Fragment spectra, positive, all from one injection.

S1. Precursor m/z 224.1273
56.965 12
58.065 30 C3H8N+
60.081 9 C3H10N+
65.012 7
75.074 8
79.054 37 C6H7+
84.959 11
91.054 32 C7H7+
93.069 100 C7H9+
95.048 17 C6H7O+
121.064 37 C8H9O+
150.091 8 C9H12NO+
165.054 45 C9H9O3+
210.011 14
224.127 55 C12H18NO3+ (precursor)
Composition C12H18NO3+; not identified further. Confidence 1.00. RT = 613 s.
Chance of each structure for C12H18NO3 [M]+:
  tyrosine betaine, C[N+](C)(C)C(Cc1ccc(O)cc1)C(=O)O 10%
  C[N+](C)(C)CC(OC(=O)O)c1ccccc1 (in silico) 5%
  none of these 85%

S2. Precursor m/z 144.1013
55.054 13 C4H7+
56.049 40 C3H6N+
60.044 7 C2H6NO+
68.049 9 C4H6N+
69.069 41 C5H9+
70.065 62 C4H8N+
84.044 22 C4H6NO+
86.096 12 C5H12N+
88.039 47 C3H6NO2+
96.044 10 C5H6NO+
98.059 100 C5H8NO+
98.096 49 C6H12N+
111.984 9
115.053 7
116.106 10 C6H14NO+
126.054 13
129.995 19
144.101 9 C7H14NO2+ (precursor)
Composition C7H14NO2+; not identified further. Confidence 0.99. RT = 613 s

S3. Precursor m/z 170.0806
56.049 9 C3H6N+
65.038 9 C5H5+
69.069 6 C5H9+
70.065 10 C4H8N+
80.049 8 C5H6N+
82.064 10 C5H8N+
86.059 8 C4H8NO+
92.049 54 C6H6N+
93.057 100 C6H7N+•
96.044 12 C5H6NO+
96.080 7 C6H10N+
98.059 9 C5H8NO+
110.059 10 C6H8NO+
124.075 18 C7H10NO+
134.059 11 C8H8NO+
142.085 15 C7H12NO2+
152.070 11 C8H10NO2+
170.080 39 C8H12NO3+ (precursor)
Ion C8H12NO3+, likely [M+H]+ of C8H11NO3; structure open. Confidence 0.70. RT = 613 s.
Chance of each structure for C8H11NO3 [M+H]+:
  pyridoxine, Cc1ncc(CO)c(CO)c1O 12%
  2-hydroxy-1-[1-(2-hydroxyethyl)pyrrol-2-yl]ethanone, O=C(CO)c1cccn1CCO 6%
  7-(hydroxymethyl)-2,3-dihydro-1H-pyrrolizine-1,2-diol, OCc1ccn2c1C(O)C(O)C2 4%
  none of these 78%

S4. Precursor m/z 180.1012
69.033 15 C4H5O+
79.054 32 C6H7+
80.049 41 C5H6N+
84.959 19
94.064 19 C6H8N+
106.064 51 C7H8N+
108.044 100 C6H6NO+
109.052 15 C6H7NO+•
110.059 20 C6H8NO+
120.079 15 C8H10N+
134.059 52 C8H8NO+
134.095 60 C9H12N+
138.054 22 C7H8NO2+
152.070 68 C8H10NO2+
152.106 17 C9H14NO+
162.054 17
162.090 34 C10H12NO+
180.101 72 C10H14NO2+ (precursor)
Composition C10H14NO2+; not identified further. Confidence 0.99. RT = 614 s

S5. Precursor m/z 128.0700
53.038 3
54.033 3
55.041 2
55.054 7 C4H7+
56.049 2
57.044 3
67.041 5
68.049 4
70.065 100 C4H8N+
80.049 4
82.064 27 C5H8N+
83.072 5
86.059 2
100.075 68 C5H10NO+
110.059 5 C6H8NO+
128.070 22 C6H10NO2+ (precursor)
Composition C6H10NO2+; not identified further. Confidence 0.99. RT = 614 s

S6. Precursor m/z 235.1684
55.054 6 C4H7+
56.964 8
57.069 100 C4H9+
67.054 14 C5H7+
79.054 7 C6H7+
81.069 13 C6H9+
84.959 10
86.096 6
91.054 7 C7H7+
93.069 6 C7H9+
95.085 14 C7H11+
105.069 9 C8H9+
107.085 6 C8H11+
119.085 9 C9H11+
121.101 5 C9H13+
133.101 7 C10H13+
179.106 45 C11H15O2+
235.168 93 C15H23O2+ (precursor)
Composition C15H23O2+; not identified further. Confidence 1.00. RT = 615 s

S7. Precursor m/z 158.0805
55.054 8 C4H7+
56.049 19 C3H6N+
58.065 8 C3H8N+
68.049 11 C4H6N+
70.065 26 C4H8N+
71.048 15 C4H7O+
81.033 11 C5H5O+
82.064 9 C5H8N+
84.044 23 C4H6NO+
84.080 16 C5H10N+
86.059 15 C4H8NO+
98.059 50 C5H8NO+
100.075 18 C5H10NO+
102.054 14 C4H8NO2+
112.075 31 C6H10NO+
143.072 9
144.010 11
158.080 100 C7H12NO3+ (precursor)
Composition C7H12NO3+; not identified further. Confidence 0.99. RT = 615 s

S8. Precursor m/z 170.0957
56.049 6 C3H6N+
65.038 7 C5H5+
68.049 7 C4H6N+
70.065 7 C4H8N+
80.049 7 C5H6N+
82.065 9 C5H8N+
92.049 44 C6H6N+
93.057 81 C6H7N+•
96.044 9
96.080 8
98.059 7
110.059 8
124.075 14
134.060 8
142.086 15
152.070 12
153.069 7 C12H9+
170.096 100 C12H12N+ (precursor)
Composition C12H12N+; not identified further. Confidence 1.00. RT = 615 s

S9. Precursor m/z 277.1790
55.054 8 C4H7+
57.069 48 C4H9+
67.054 7 C5H7+
69.069 5 C5H9+
79.054 6 C6H7+
81.069 10 C6H9+
84.959 7
93.069 11 C7H9+
95.085 7 C7H11+
107.084 6 C8H11+
107.966 5
119.085 7 C9H11+
121.100 7 C9H13+
135.116 5 C10H15+
179.106 26 C11H15O2+
190.987 4
235.168 100 C15H23O2+
277.179 37 C17H25O3+ (precursor)
Composition C17H25O3+; not identified further. Confidence 1.00. RT = 616 s

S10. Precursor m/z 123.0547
53.038 9 C4H5+
67.054 3
78.033 2 C5H4N+
80.049 95 C5H6N+
96.044 30 C5H6NO+
106.028 3 C6H4NO+
123.055 100 C6H7N2O+ (precursor)
C6H6N2O, seen as [M+H]+. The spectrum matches Nicotinamide, NC(=O)c1cccnc1 (MSI level 2). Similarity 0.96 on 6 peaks. RT = 616 s

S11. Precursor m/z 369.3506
57.070 25 C4H9+
69.070 24 C5H9+
81.070 50 C6H9+
83.085 29 C6H11+
95.085 62 C7H11+
97.101 23 C7H13+
107.085 27 C8H11+
109.101 55 C8H13+
119.085 22 C9H11+
121.101 26 C9H13+
123.116 24 C9H15+
133.101 26 C10H13+
135.116 46 C10H15+
147.116 80 C11H15+
149.132 27 C11H17+
161.132 69 C12H17+
175.148 29 C13H19+
369.350 100 C27H45+ (precursor)
Composition C27H45+; not identified further. Confidence 1.00. RT = 616 s.
Chance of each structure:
  Cholestan-3-One, CC(C)CCCC(C)C1CCC2C3CCC4CC(=O)CCC4(C)C3CCC12C as [M+H-H2O]+ 18%
  5-beta-cholestan-3-beta,6-beta-diol, CC(C)CCCC(C)C1CCC2C3CC(O)C4CC(O)CCC4(C)C3CCC12C as [M+H-2H2O]+ 7%
  5beta-cholestane-3alpha,7alpha-diol, CC(C)CCCC(C)C1CCC2C3C(O)CC4CC(O)CCC4(C)C3CCC12C as [M+H-2H2O]+ 6%
  5alpha-Hydroxycholesterol, CC(C)CCCC(C)C1CCC2C3CCC4(O)CC(O)CCC4(C)C3CCC12C as [M+H-2H2O]+ 6%
  CC(C)CCCC(C)C1CCC2C3CCC4CC(O)CC(O)C4(C)C3CCC12C as [M+H-2H2O]+ 5%
  none of these 58%

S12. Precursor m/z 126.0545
53.038 21 C4H5+
55.017 4
55.041 3
55.054 7 C4H7+
56.049 14 C3H6N+
61.927 3
68.049 5 C4H6N+
69.057 5
70.065 12 C4H8N+
80.049 100 C5H6N+
81.033 8 C5H5O+
82.065 4 C5H8N+
83.072 10
84.044 18 C4H6NO+
84.080 3
98.059 9 C5H8NO+
108.044 28 C6H6NO+
126.054 44 C6H8NO2+ (precursor)
Composition C6H8NO2+; not identified further. Confidence 1.00. RT = 616 s

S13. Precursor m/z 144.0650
55.054 15 C4H7+
56.049 40 C3H6N+
60.044 8 C2H6NO+
69.069 42 C5H9+
70.065 62 C4H8N+
84.044 19 C4H6NO+
86.059 7 C4H8NO+
86.096 12
88.039 43 C3H6NO2+
96.044 9 C5H6NO+
98.059 100 C5H8NO+
98.096 49
111.984 8
115.053 8
116.106 12
126.054 8 C6H8NO2+
129.995 18
144.065 37 C6H10NO3+ (precursor)
Composition C6H10NO3+; not identified further. Confidence 0.95. RT = 617 s

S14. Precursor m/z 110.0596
53.038 4 C4H5+
54.033 4 C3H4N+
55.017 3 C3H3O+
55.029 4
55.054 12 C4H7+
56.049 3 C3H6N+
65.038 18 C5H5+
67.041 28
67.054 4 C5H7+
68.049 3 C4H6N+
80.049 10 C5H6N+
81.057 2
82.040 2
82.064 38 C5H8N+
92.049 7 C6H6N+
95.036 6 C5H5NO+•
96.044 8 C5H6NO+
110.059 100 C6H8NO+ (precursor)
Composition C6H8NO+; not identified further. Confidence 1.00. RT = 618 s

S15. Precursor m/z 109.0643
53.038 93 C4H5+
55.017 17 C3H3O+
55.054 28 C4H7+
65.038 26 C5H5+
66.046 13
67.054 100 C5H7+
69.069 8
77.038 15 C6H5+
79.054 68 C6H7+
80.049 13
81.033 44 C5H5O+
81.069 73 C6H9+
91.054 17 C7H7+
94.041 63 C6H6O+•
95.015 18
95.048 35 C6H7O+
105.044 18
109.064 70 C7H9O+ (precursor)
Composition C7H9O+; not identified further. Confidence 1.00. RT = 618 s

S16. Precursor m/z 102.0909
55.054 17 C4H7+
56.049 100 C3H6N+
56.964 3
57.033 6 C3H5O+
57.057 4
58.065 7 C3H8N+
60.044 26 C2H6NO+
71.951 3
72.044 4 C3H6NO+
72.080 9 C4H10N+
74.059 10 C3H8NO+
84.044 4
84.080 2
85.028 12
87.067 10
87.993 3
102.091 7 C5H12NO+ (precursor)
Composition C5H12NO+; not identified further. Confidence 1.00. RT = 618 s

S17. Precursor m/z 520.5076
73.046 41
91.057 53
107.966 21
149.044 28
167.055 64
168.056 16
264.268 37 C18H34N+
280.262 22 C18H34NO+
281.051 13
282.052 13
299.061 100
300.061 86
301.059 39
344.975 18
345.976 27
416.036 13
502.497 31
520.508 14 C34H66NO2+ (precursor)
ceramide; Cer 18:1;O2/16:0; C34H67NO3; [M+H-H2O]+. RT = 619 s

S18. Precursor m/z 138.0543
55.054 8 C4H7+
56.049 9 C3H6N+
65.038 25 C5H5+
67.041 9
67.054 11 C5H7+
68.049 8 C4H6N+
80.049 30 C5H6N+
82.064 24 C5H8N+
92.049 19 C6H6N+
93.056 8 C6H7N+•
94.028 63 C5H4NO+
94.064 21 C6H8N+
96.044 33 C5H6NO+
109.051 8 C6H7NO+•
110.059 78 C6H8NO+
120.044 21 C7H6NO+
126.054 8
138.054 100 C7H8NO2+ (precursor)
Composition C7H8NO2+; not identified further. Confidence 0.99. RT = 619 s

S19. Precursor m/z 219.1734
55.054 7 C4H7+
56.964 9
67.054 12 C5H7+
69.069 8 C5H9+
79.054 11 C6H7+
81.069 13 C6H9+
84.959 20
91.054 9 C7H7+
93.069 17 C7H9+
95.048 13 C6H7O+
95.085 8 C7H11+
107.085 15 C8H11+
119.085 8 C9H11+
121.100 21 C9H13+
135.116 8 C10H15+
161.132 7 C12H17+
203.142 50 C14H19O+
219.174 100 C15H23O+ (precursor)
Composition C15H23O+; not identified further. Confidence 1.00. RT = 619 s.
Chance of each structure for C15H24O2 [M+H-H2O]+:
  3,5-Di-tert-butyl-4-hydroxybenzyl alcohol, CC(C)(C)c1cc(CO)cc(C(C)(C)C)c1O 28%
  none of these 72%

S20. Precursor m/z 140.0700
53.038 11 C4H5+
56.049 6 C3H6N+
67.054 17 C5H7+
68.049 9 C4H6N+
69.033 5 C4H5O+
69.044 5
70.065 7 C4H8N+
80.049 24 C5H6N+
94.064 100 C6H8N+
96.044 8 C5H6NO+
108.044 31 C6H6NO+
110.059 5 C6H8NO+
112.039 7 C5H6NO2+
112.075 11 C6H10NO+
122.059 27 C7H8NO+
126.054 9 C6H8NO2+
138.054 13
140.070 29 C7H10NO2+ (precursor)
Composition C7H10NO2+; not identified further. Confidence 1.00. RT = 620 s

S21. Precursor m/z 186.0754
55.054 14 C4H7+
56.964 16
70.065 16 C4H8N+
82.065 10 C5H8N+
84.044 100 C4H6NO+
84.080 13 C5H10N+
84.959 22
96.044 12 C5H6NO+
98.059 26 C5H8NO+
112.075 15 C6H10NO+
122.059 15 C7H8NO+
126.054 74 C6H8NO2+
126.091 21
140.070 16 C7H10NO2+
140.106 16
144.065 18 C6H10NO3+
168.101 11
172.005 11
Composition C8H12NO4+; not identified further. Confidence 1.00. RT = 620 s

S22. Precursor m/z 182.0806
55.054 41 C4H7+
55.934 34
56.964 13
80.049 27 C5H6N+
83.072 27
83.085 26 C6H11+
84.959 59
85.962 24
90.947 20
91.955 15
94.064 29 C6H8N+
126.090 32 C7H12NO+
136.075 31 C8H10NO+
136.111 16
150.026 42
154.085 100 C8H12NO2+
164.041 19
182.079 36 C9H12NO3+ (precursor)
Composition C9H12NO3+; not identified further. This ion alone may not settle the call. Confidence 0.98. RT = 621 s

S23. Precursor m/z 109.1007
53.038 83 C4H5+
55.017 20
55.054 28 C4H7+
65.038 24 C5H5+
66.046 19
67.054 100 C5H7+
69.069 9 C5H9+
77.038 9
79.054 63 C6H7+
80.049 16
81.033 41
81.069 66 C6H9+
91.054 12
94.041 56
95.015 14
95.048 38
105.044 15
109.100 32 C8H13+ (precursor)
Composition C8H13+; not identified further. May be an in-source fragment. Confidence 0.99. RT = 621 s

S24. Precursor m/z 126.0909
53.038 21 C4H5+
55.017 4 C3H3O+
55.041 4
55.054 7 C4H7+
56.049 16 C3H6N+
68.049 5 C4H6N+
69.057 6
70.065 12 C4H8N+
80.049 100 C5H6N+
81.033 9 C5H5O+
82.064 5 C5H8N+
83.072 13
84.044 19 C4H6NO+
96.043 3
98.059 11 C5H8NO+
108.044 30
111.031 3
126.090 23 C7H12NO+ (precursor)
Composition C7H12NO+; not identified further. Confidence 0.99. RT = 622 s

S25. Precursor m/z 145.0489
53.038 38 C4H5+
55.017 34 C3H3O+
56.964 10
57.033 19 C3H5O+
59.049 4
69.033 5 C4H5O+
71.012 7 C3H3O2+
71.049 54 C4H7O+
81.033 17 C5H5O+
83.012 11
84.959 13
85.028 14 C4H5O2+
99.043 100 C5H7O2+
101.023 5 C4H5O3+
105.069 3
117.069 4
127.038 13 C6H7O3+
145.049 5 C6H9O4+ (precursor)
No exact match. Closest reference: Monomethyl glutaric acid, COC(=O)CCCC(=O)O ([M+H-H2O]+ 129.0546), shifted by +15.9949 (+O). That gives C6H9O4+. The scaffold is a hypothesis. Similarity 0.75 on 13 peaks. RT = 622 s

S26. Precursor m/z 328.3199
56.965 6
57.070 10 C4H9+
71.085 5 C5H11+
72.080 100 C4H10N+
81.070 6 C6H9+
84.959 8
85.101 6 C6H13+
90.091 28 C4H12NO+
95.084 5 C7H11+
240.851 5
283.262 42 C18H35O2+
328.319 20 C20H42NO2+ (precursor)
Ion C20H42NO2+, likely [M+H]+ of C20H41NO2; structure open. Class: Fatty Acyls. Confidence 0.95. RT = 623 s.
Chance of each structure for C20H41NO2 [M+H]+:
  2-(dimethylamino)ethyl hexadecanoate, CCCCCCCCCCCCCCCC(=O)OCCN(C)C 16%
  1-(dimethylamino)ethyl hexadecanoate, CCCCCCCCCCCCCCCC(=O)OC(C)N(C)C 9%
  none of these 75%

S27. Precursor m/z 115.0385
55.017 27 C3H3O+
55.054 14
56.964 5
59.049 62 C3H7O+
63.023 5
64.927 7
65.038 16
69.033 28 C4H5O+
69.052 4
69.069 14
70.065 4
72.044 5
83.012 7 C4H3O2+
87.007 5 C3H3O3+
87.043 34 C4H7O2+
89.038 33
97.028 8 C5H5O2+
115.038 100 C5H7O3+ (precursor)
Ion C5H7O3+, likely [M+H]+ of C5H6O3; structure open. Confidence 0.95. RT = 623 s.
Chance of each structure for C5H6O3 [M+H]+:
  CC1=C(O)C(=O)CO1 7%
  2-methoxy-2H-furan-5-one, COC1C=CC(=O)O1 4%
  3-methoxy-2(5h)-furanone, COC1=CCOC1=O 4%
  4-Methoxy-2(5H)-furanone, COC1=CC(=O)OC1 4%
  none of these 81%

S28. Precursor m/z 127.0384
53.038 30 C4H5+
55.018 55 C3H3O+
55.054 2 C4H7+
57.033 6 C3H5O+
62.929 10
69.033 2
71.049 17 C4H7O+
81.033 13 C5H5O+
81.070 3
84.044 2
85.028 2
97.007 4
99.003 3
99.044 7 C5H7O2+
109.028 8 C6H5O2+
111.023 2
113.019 6
127.039 100 C6H7O3+ (precursor)
Composition C6H7O3+; not identified further. Confidence 0.99. RT = 624 s

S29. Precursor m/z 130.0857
55.054 28 C4H7+
56.049 25 C3H6N+
57.069 3
67.054 5 C5H7+
70.065 4 C4H8N+
72.080 10 C4H10N+
82.064 5 C5H8N+
84.044 40 C4H6NO+
84.080 100 C5H10N+
102.091 6 C5H12NO+
103.053 4
130.085 9 C6H12NO2+ (precursor)
Composition C6H12NO2+; not identified further. Confidence 1.00. RT = 624 s

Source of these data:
Instrument: Orbitrap Fusion Lumos
Method: C18 HSS T3, positive mode
Run type: blank
Project: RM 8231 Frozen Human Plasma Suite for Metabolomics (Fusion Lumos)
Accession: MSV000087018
